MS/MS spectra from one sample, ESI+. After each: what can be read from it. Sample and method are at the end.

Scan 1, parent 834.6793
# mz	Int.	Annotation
834.6816	100.0	precursor
778.6104	0.7
654.6185	2.1	C42H81NNaO2+
Which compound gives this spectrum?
Lipid HexCer 42:1;O2 (C48H93NO8, [M+Na]+); chains and positions are not fixed. This ion alone may not settle the call. Estimated probability 0.93. RT = 24.4 min

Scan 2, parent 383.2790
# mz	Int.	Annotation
277.2164	17.7	C18H29O2+
271.1541	83.4	C14H23O5+
233.1902	16.6	C16H25O+
227.1280	6.9	C12H19O4+
209.1174	24.5	C12H17O3+
183.1018	8.4	C10H15O3+
177.1122	8.4
165.0911	90.3	C10H13O2+
147.0806	11.1	C10H11O+
133.0860	44.9
121.0648	100.0	C8H9O+
Identity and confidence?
Ion formula C22H39O5+; adduct and structure open. Class: Benzene and substituted derivatives. Estimated probability 1.00. RT = 6.3 min

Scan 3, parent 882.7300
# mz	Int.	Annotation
864.8677	15.7
863.9544	15.8
824.7716	4.5
823.7211	17.0
822.7670	19.3
822.0331	4.3
601.6515	5.2
600.5949	7.1	C37H78NO4+
599.5709	16.3
598.6821	8.8
185.0665	7.9
184.0735	100.0	C5H15NO4P+
Identity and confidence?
Lipid: PC O-44:3 (C52H100NO7P, [M+H]+). Only the total of carbons and double bonds is known. RT = 24.9 min

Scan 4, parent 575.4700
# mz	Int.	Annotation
557.4562	100.0	C36H61O4+
539.4455	37.2	C36H59O3+
521.4359	14.4	C36H57O2+
519.1108	9.9
461.3620	7.9	C29H49O4+
459.3843	10.2	C30H51O3+
441.3740	12.0	C30H49O2+
413.3407	4.8	C28H45O2+
403.3566	8.9	C27H47O2+
401.3764	6.5	C28H49O+
399.3264	4.2	C27H43O2+
389.3421	9.5	C26H45O2+
387.3626	21.2	C27H47O+
331.0865	38.8
319.2634	5.1	C21H35O2+
295.1882	8.4
279.2321	9.1	C18H31O2+
189.1123	8.3	C9H17O4+
171.1017	24.5	C9H15O3+
157.0861	5.9	C8H13O3+
125.0962	19.3	C8H13O+
123.1168	4.8	C9H15+
109.1012	4.9	C8H13+
97.1010	8.2	C7H13+
95.0853	4.2	C7H11+
Annotation?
Ion formula C36H63O5+; adduct and structure open. Estimated probability 0.96. RT = 10.0 min

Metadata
Species: Homo sapiens
Mass spectrometer: LTQ Velos ETD
Material: blood plasma
Method: LC-MS/MS lipidomics, positive mode
Study: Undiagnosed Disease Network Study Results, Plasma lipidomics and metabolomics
